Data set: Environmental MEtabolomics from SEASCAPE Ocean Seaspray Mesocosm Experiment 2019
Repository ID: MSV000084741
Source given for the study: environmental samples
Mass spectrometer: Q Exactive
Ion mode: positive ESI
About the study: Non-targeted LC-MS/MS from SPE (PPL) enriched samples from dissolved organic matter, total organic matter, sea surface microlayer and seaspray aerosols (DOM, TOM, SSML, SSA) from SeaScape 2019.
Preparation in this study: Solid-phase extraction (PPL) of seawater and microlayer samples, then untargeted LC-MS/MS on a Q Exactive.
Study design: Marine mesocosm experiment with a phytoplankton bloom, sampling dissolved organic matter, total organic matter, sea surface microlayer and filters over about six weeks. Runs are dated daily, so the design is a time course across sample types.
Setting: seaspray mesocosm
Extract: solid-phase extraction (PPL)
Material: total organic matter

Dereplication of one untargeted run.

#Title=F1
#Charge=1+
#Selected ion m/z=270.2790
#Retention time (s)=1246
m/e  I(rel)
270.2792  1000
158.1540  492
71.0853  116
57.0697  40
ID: Ion C17H36NO+, likely [M+H]+ of C17H35NO; structure open. Confidence 0.96.
Candidates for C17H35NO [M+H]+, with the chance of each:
- N,N-bis(2-ethylhexyl)formamide, CCCCC(CC)CN(C=O)CC(CC)CCCC: 28%
- N,N-dioctylformamide, CCCCCCCCN(C=O)CCCCCCCC: 6%
- N-octylnonanamide, CCCCCCCCNC(=O)CCCCCCCC: 4%
- not listed: 62%
Peaks:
- 57.0697 = C4H9+
- 71.0853 = C5H11+
- 158.1540 = C9H20NO+
- 270.2792 = precursor

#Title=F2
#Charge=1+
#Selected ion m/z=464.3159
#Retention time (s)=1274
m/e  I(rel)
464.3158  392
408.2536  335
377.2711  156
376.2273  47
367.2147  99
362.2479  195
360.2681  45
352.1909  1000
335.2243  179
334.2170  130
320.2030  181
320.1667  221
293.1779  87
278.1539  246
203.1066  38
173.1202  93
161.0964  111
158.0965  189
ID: Ion formula C30H42NO3+; adduct and structure open. Confidence 0.92.
Peaks:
- 158.0965 = C11H12N+
- 161.0964 = C11H13O+
- 278.1539 = C19H20NO+
- 334.2170 = C23H28NO+
- 335.2243 = C23H29NO+•
- 352.1909 = C22H26NO3+
- 360.2681 = C26H34N+
- 362.2479 = C25H32NO+
- 376.2273 = C25H30NO2+ (loss of C5H12O)
- 377.2711 = C26H35NO+•
- 408.2536 = C26H34NO3+ (loss of C4H8)
- 464.3158 = precursor

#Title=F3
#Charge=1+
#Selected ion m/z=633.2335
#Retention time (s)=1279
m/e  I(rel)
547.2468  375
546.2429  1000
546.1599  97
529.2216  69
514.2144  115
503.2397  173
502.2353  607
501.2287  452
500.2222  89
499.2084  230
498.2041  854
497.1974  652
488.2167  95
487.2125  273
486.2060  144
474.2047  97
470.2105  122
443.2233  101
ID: Unknown.

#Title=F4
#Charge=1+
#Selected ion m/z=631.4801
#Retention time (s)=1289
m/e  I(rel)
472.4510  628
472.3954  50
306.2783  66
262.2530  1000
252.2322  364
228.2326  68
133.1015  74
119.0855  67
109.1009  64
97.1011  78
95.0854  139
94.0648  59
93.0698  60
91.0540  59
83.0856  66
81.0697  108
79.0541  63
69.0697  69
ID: Lipid PE-Cer 32:2;O2 (C34H67N2O6P, [M+H]+); chains and positions are not fixed. Confidence 0.96.
Peaks:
- 69.0697 = C5H9+
- 79.0541 = C6H7+
- 81.0697 = C6H9+
- 83.0856 = C6H11+
- 91.0540 = C7H7+
- 93.0698 = C7H9+
- 94.0648 = C6H8N+
- 95.0854 = C7H11+
- 97.1011 = C7H13+
- 109.1009 = C8H13+
- 119.0855 = C9H11+
- 133.1015 = C10H13+
- 228.2326 = C14H30NO+
- 252.2322 = C16H30NO+
- 262.2530 = C18H32N+
- 306.2783 = C20H36NO+
- 472.4510 = C32H58NO+

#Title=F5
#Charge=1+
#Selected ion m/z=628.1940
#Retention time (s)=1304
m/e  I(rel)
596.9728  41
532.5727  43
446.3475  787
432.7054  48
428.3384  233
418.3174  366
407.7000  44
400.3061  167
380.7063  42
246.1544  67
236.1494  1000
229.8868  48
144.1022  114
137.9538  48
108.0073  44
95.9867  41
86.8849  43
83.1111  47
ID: Not annotated.

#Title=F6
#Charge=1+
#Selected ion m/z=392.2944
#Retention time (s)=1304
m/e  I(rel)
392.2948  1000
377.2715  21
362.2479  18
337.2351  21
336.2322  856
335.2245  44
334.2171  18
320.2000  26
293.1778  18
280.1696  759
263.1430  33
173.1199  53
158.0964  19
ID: Ion C27H38NO+, likely [M+H]+ of C27H37NO; structure open. Confidence 0.81.
Peaks:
- 280.1696 = C19H22NO+
- 336.2322 = C23H30NO+ (loss of C4H8)
- 392.2948 = precursor

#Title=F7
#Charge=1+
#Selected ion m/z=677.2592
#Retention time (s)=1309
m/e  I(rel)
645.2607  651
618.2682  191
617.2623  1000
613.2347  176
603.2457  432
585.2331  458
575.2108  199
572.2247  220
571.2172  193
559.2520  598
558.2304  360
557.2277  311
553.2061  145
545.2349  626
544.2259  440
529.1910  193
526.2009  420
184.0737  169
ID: Not annotated.

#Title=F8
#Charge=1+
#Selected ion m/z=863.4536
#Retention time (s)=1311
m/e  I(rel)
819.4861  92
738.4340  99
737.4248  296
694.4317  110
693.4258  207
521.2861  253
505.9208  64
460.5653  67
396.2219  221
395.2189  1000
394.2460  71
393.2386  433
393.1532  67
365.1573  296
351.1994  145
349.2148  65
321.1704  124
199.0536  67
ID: Unassigned.

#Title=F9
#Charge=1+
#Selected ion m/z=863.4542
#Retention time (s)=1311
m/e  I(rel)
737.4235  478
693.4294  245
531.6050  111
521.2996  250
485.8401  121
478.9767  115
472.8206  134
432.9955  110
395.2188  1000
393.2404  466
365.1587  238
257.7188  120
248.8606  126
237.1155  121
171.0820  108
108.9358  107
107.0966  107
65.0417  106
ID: No confident match or formula.

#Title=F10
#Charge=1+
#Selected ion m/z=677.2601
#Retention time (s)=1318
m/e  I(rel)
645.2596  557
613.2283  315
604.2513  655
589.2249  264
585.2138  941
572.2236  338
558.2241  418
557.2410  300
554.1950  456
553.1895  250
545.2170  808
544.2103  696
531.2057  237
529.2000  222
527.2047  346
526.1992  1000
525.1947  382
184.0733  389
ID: Not annotated.

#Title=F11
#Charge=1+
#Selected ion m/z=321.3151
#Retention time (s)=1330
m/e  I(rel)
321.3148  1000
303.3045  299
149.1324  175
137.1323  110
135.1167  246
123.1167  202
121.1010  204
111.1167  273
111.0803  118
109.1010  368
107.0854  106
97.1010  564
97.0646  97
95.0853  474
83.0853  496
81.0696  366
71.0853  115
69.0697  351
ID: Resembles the [M+H-H2O]+ spectrum of FA 18:1 (m/z 265.2526); the precursor differs by +C4H8. That gives C22H41O+. Likely change: C4H8 more (longer chain).
Peaks:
- 69.0697 = C5H9+
- 71.0853 = C5H11+
- 81.0696 = C6H9+
- 83.0853 = C6H11+
- 95.0853 = C7H11+
- 97.0646 = C6H9O+
- 97.1010 = C7H13+
- 107.0854 = C8H11+
- 109.1010 = C8H13+
- 111.0803 = C7H11O+
- 111.1167 = C8H15+
- 121.1010 = C9H13+
- 123.1167 = C9H15+
- 135.1167 = C10H15+
- 137.1323 = C10H17+
- 149.1324 = C11H17+
- 303.3045 = C22H39+ (loss of H2O)
- 321.3148 = precursor

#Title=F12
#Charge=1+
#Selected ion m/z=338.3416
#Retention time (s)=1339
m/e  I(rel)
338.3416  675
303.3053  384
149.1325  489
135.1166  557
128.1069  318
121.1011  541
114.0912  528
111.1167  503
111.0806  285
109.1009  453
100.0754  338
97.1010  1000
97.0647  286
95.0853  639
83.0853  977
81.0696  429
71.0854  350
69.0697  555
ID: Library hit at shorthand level: FA 22:1 amide | C22H43NO | [M+H]+. The chain is known only by its carbons and double bonds. Compound class: fatty acid amide.
Peaks:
- 69.0697 = C5H9+
- 71.0854 = C5H11+
- 81.0696 = C6H9+
- 83.0853 = C6H11+
- 95.0853 = C7H11+
- 97.0647 = C6H9O+
- 97.1010 = C7H13+
- 100.0754 = C5H10NO+
- 109.1009 = C8H13+
- 111.0806 = C7H11O+
- 111.1167 = C8H15+
- 114.0912 = C6H12NO+
- 121.1011 = C9H13+
- 128.1069 = C7H14NO+
- 135.1166 = C10H15+
- 149.1325 = C11H17+
- 303.3053 = C22H39+ (loss of H2O + NH3)
- 338.3416 = precursor

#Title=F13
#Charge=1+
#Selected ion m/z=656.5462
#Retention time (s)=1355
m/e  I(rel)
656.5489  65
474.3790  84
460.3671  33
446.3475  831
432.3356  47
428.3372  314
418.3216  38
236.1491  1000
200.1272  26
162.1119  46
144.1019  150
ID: Lipid: DGTS 28:0 (C38H73NO7, [M+H]+). Sum composition; the individual chains are not resolved.
Peaks:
- 144.1019 = C7H14NO2+
- 162.1119 = C7H16NO3+
- 236.1491 = C10H22NO5+
- 428.3372 = C24H46NO5+
- 446.3475 = C24H48NO6+
- 474.3790 = C26H52NO6+
- 656.5489 = precursor

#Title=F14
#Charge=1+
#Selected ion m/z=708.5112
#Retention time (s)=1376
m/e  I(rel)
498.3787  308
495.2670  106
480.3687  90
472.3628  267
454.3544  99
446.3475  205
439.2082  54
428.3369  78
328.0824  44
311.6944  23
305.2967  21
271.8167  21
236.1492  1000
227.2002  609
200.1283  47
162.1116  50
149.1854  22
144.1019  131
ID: Unassigned.

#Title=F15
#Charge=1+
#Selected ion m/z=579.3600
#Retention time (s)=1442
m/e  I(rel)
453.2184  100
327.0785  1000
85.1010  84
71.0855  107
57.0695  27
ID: Ion C36H52O4P+, likely [M+H]+ of C36H51O4P; structure open. Class: Organic phosphoric acids and derivatives. Confidence 0.95.
Candidates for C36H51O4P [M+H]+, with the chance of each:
- bis(4-nonylphenyl) phenyl phosphate, CCCCCCCCCc1ccc(OP(=O)(Oc2ccccc2)Oc2ccc(CCCCCCCCC)cc2)cc1: 5%
- bis(2-nonylphenyl) phenyl phosphate, CCCCCCCCCc1ccccc1OP(=O)(Oc1ccccc1)Oc1ccccc1CCCCCCCCC: 5%
- not listed: 90%
Peaks:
- 71.0855 = C5H11+
- 85.1010 = C6H13+
- 327.0785 = C18H16O4P+
- 453.2184 = C27H34O4P+

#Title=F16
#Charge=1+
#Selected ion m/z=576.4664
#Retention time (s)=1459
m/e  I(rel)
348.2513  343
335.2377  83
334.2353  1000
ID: No annotation.

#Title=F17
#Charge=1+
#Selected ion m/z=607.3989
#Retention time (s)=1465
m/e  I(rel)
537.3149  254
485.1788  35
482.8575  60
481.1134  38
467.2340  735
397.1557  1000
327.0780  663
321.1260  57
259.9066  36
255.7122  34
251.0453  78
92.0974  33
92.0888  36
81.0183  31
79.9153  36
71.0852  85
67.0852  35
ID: No confident match or formula.

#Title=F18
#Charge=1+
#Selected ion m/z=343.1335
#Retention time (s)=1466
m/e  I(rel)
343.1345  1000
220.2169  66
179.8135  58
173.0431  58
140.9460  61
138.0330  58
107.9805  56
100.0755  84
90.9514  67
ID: No confident match or formula.

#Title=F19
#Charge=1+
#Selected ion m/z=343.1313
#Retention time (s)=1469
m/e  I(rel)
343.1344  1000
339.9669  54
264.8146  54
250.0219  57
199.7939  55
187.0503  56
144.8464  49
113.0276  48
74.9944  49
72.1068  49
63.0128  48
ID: No confident match or formula.

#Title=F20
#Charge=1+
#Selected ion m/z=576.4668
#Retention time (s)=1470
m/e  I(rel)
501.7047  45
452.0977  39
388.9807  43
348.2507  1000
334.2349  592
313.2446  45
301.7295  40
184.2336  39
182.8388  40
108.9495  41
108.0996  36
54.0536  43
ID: No annotation.
